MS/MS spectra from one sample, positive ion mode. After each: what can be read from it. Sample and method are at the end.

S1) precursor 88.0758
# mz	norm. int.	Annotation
88.0759	100	precursor
70.0653	28	C4H8N+ loss of H2O
60.0811	6	C3H10N+ loss of CO
72.9982	5
56.0498	2	C3H6N+ loss of CH4O
58.0654	2	C3H8N+ loss of CH2O
60.0446	1
71.0493	1
Call: Likely formula C4H9NO ([M+H]+, ion C4H10NO+). Retention 147 s.
Structure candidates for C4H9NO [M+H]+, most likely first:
- 3-iminobutan-2-ol, CC(=N)C(C)O, p=7%
- 4-iminobutan-2-ol, CC(O)CC=N, p=7%
- 4-iminobutan-1-ol, N=CCCCO, p=5%
- none of these, p=81%

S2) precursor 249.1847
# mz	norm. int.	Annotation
231.1746	100	C16H23O+ loss of H2O
249.1851	92	precursor
161.0964	37	C11H13O+ loss of C5H12O
189.1640	18	C14H21+ loss of C2H4O2
191.1436	13	C13H19O+ loss of C3H6O
165.1276	11	C11H17O+ loss of C5H8O
175.1121	9	C12H15O+ loss of C4H10O
133.1014	9	C10H13+
231.1384	8
193.1226	8	C12H17O2+ loss of C4H8
121.1013	8	C9H13+
147.1171	8	C11H15+
189.1275	7	C13H17O+ loss of C3H8O
119.0856	7	C9H11+
85.0650	7	C5H9O+
107.0857	7	C8H11+
213.1638	7	C16H21+ loss of 2 H2O
151.1121	7	C10H15O+ loss of C6H10O
95.0857	7	C7H11+
161.1326	7	C12H17+ loss of C4H8O2
207.1747	6	C14H23O+ loss of C2H2O
59.0494	6	C3H7O+
175.1483	6	C13H19+ loss of C3H6O2
203.1799	6	C15H23+ loss of CH2O2
203.1435	6	C14H19O+ loss of C2H6O
187.1483	5	C14H19+ loss of C2H6O2
99.0806	5	C6H11O+
123.0806	5	C8H11O+
Call: Likely formula C16H24O2 ([M+H]+, ion C16H25O2+). Retention 125 s.

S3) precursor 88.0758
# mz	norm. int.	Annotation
88.0758	100	precursor
70.0653	29	C4H8N+ loss of H2O
72.9982	6
60.0810	5	C3H10N+ loss of CO
56.0498	3	C3H6N+ loss of CH4O
58.0654	2	C3H8N+ loss of CH2O
60.0446	1
71.0493	1
Call: Likely formula C4H9NO ([M+H]+, ion C4H10NO+). Retention 168 s.
Structure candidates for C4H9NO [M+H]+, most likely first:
- 3-iminobutan-2-ol, CC(=N)C(C)O, p=7%
- 4-iminobutan-2-ol, CC(O)CC=N, p=7%
- 4-iminobutan-1-ol, N=CCCCO, p=5%
- none of these, p=81%

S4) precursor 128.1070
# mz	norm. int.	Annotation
128.1072	100	precursor
70.0653	57	C4H8N+ loss of C3H6O
83.0856	24	C6H11+ loss of CH3NO
82.0653	18	C5H8N+ loss of C2H6O
55.0545	10	C4H7+ loss of C3H7NO
100.0758	8	C5H10NO+ loss of C2H4
71.0493	6	C4H7O+ loss of C3H7N
58.0290	6	C2H4NO+ loss of C5H10
110.0602	5
110.0966	5	C7H12N+ loss of H2O
58.0654	4	C3H8N+ loss of C4H6O
69.0337	3	C4H5O+ loss of C3H9N
116.9718	3
86.0602	3	C4H8NO+ loss of C3H6
83.0653	2
75.9964	2
55.0530	2
Call: Composition C7H14NO+; not identified further. Retention 169 s.

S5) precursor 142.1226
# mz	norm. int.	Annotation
142.1229	100	precursor
60.0447	7	C2H6NO+ loss of C6H10
83.0856	7	C6H11+ loss of C2H5NO
55.0546	4	C4H7+ loss of C4H9NO
58.0655	4	C3H8N+ loss of C5H8O
86.0601	4	C4H8NO+ loss of C4H8
84.0809	3	C5H10N+ loss of C3H6O
97.1013	3	C7H13+ loss of CH3NO
97.0649	3	C6H9O+ loss of C2H7N
115.1040	2
96.0810	2	C6H10N+ loss of C2H6O
Call: Composition C8H16NO+; not identified further. Retention 184 s.

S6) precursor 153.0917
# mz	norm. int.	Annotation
153.0914	100	precursor
107.0863	90	C8H11+ loss of CH2O2
84.9599	90
135.0813	84	C9H11O+ loss of H2O
88.0696	70
89.0759	60
93.0701	21	C7H9+ loss of C2H4O2
111.0805	20	C7H11O+ loss of C2H2O
135.1172	18
97.0651	17	C6H9O+ loss of C3H4O
125.0964	16	C8H13O+ loss of CO
102.9705	15
125.0601	14	C7H9O2+ loss of C2H4
111.0442	12	C6H7O2+ loss of C3H6
79.0544	11	C6H7+ loss of C3H6O2
87.0634	11
83.0493	10	C5H7O+ loss of C4H6O
111.0234	9
109.1015	9	C8H13+ loss of CO2
69.0700	9	C5H9+ loss of C4H4O2
109.0649	9	C7H9O+ loss of C2H4O
125.0392	9
81.0701	6	C6H9+ loss of C3H4O2
57.0338	5	C3H5O+ loss of C6H8O
95.0493	5	C6H7O+ loss of C3H6O
67.0545	5	C5H7+ loss of C4H6O2
95.0859	5	C7H11+ loss of C2H2O2
55.0182	5	C3H3O+ loss of C6H10O
Call: Composition C9H13O2+; not identified further. Retention 127 s.

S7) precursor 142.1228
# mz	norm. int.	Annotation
142.1229	100	precursor
84.0810	25	C5H10N+ loss of C3H6O
58.0654	13	C3H8N+ loss of C5H8O
83.0857	7	C6H11+ loss of C2H5NO
124.1124	4	C8H14N+ loss of H2O
97.1014	3	C7H13+ loss of CH3NO
60.0446	3	C2H6NO+ loss of C6H10
96.0445	3
86.0602	2	C4H8NO+ loss of C4H8
124.0397	2
55.0546	2	C4H7+ loss of C4H9NO
57.0702	2	C4H9+ loss of C4H7NO
68.0923	2
66.0734	2
124.0757	2
118.0407	2
96.0811	2	C6H10N+ loss of C2H6O
72.0441	1	C3H6NO+ loss of C5H10
Call: Composition C8H16NO+; not identified further. Retention 145 s.

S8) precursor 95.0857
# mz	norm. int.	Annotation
95.0857	100	precursor
67.0544	73	C5H7+ loss of C2H4
55.0545	18	C4H7+ loss of C3H4
93.0701	12
53.0389	5	C4H5+ loss of C3H6
62.9902	5
65.0388	4	C5H5+ loss of C2H6
62.9292	2
77.0386	2
91.0543	2
Call: Composition C7H11+; not identified further. Retention 125 s.

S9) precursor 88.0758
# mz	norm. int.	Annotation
88.0758	100	precursor
70.0653	32	C4H8N+ loss of H2O
60.0810	5	C3H10N+ loss of CO
72.9982	5
56.0498	4	C3H6N+ loss of CH4O
58.0654	3	C3H8N+ loss of CH2O
59.0495	1
60.0446	1
Call: Likely formula C4H9NO ([M+H]+, ion C4H10NO+). Retention 157 s.
Structure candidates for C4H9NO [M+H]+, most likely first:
- 3-iminobutan-2-ol, CC(=N)C(C)O, p=7%
- 4-iminobutan-2-ol, CC(O)CC=N, p=7%
- 4-iminobutan-1-ol, N=CCCCO, p=5%
- none of these, p=81%

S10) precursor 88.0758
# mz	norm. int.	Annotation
88.0758	100	precursor
70.0653	29	C4H8N+ loss of H2O
60.0810	4	C3H10N+ loss of CO
72.9982	4
56.0497	2	C3H6N+ loss of CH4O
58.0654	2	C3H8N+ loss of CH2O
60.0445	1
68.0496	1
71.0492	1
Call: Likely formula C4H9NO ([M+H]+, ion C4H10NO+). Retention 179 s.
Structure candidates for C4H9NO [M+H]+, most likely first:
- 3-iminobutan-2-ol, CC(=N)C(C)O, p=7%
- 4-iminobutan-2-ol, CC(O)CC=N, p=7%
- 4-iminobutan-1-ol, N=CCCCO, p=5%
- none of these, p=81%

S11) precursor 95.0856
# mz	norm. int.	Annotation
95.0857	100	precursor
67.0544	76	C5H7+ loss of C2H4
55.0545	20	C4H7+ loss of C3H4
93.0701	13
62.9901	6
53.0389	5	C4H5+ loss of C3H6
65.0387	5	C5H5+ loss of C2H6
62.9292	4
77.0387	2
91.0543	2
Call: Composition C7H11+; not identified further. Retention 176 s.

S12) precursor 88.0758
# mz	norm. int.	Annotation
88.0758	100	precursor
70.0652	29	C4H8N+ loss of H2O
60.0810	3	C3H10N+ loss of CO
60.0748	2
72.9981	2
58.0654	1	C3H8N+ loss of CH2O
60.0445	1
56.0498	1
68.0497	1
Call: Composition C4H10NO+; not identified further. Retention 136 s.

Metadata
Acquired on: Q Exactive HF
This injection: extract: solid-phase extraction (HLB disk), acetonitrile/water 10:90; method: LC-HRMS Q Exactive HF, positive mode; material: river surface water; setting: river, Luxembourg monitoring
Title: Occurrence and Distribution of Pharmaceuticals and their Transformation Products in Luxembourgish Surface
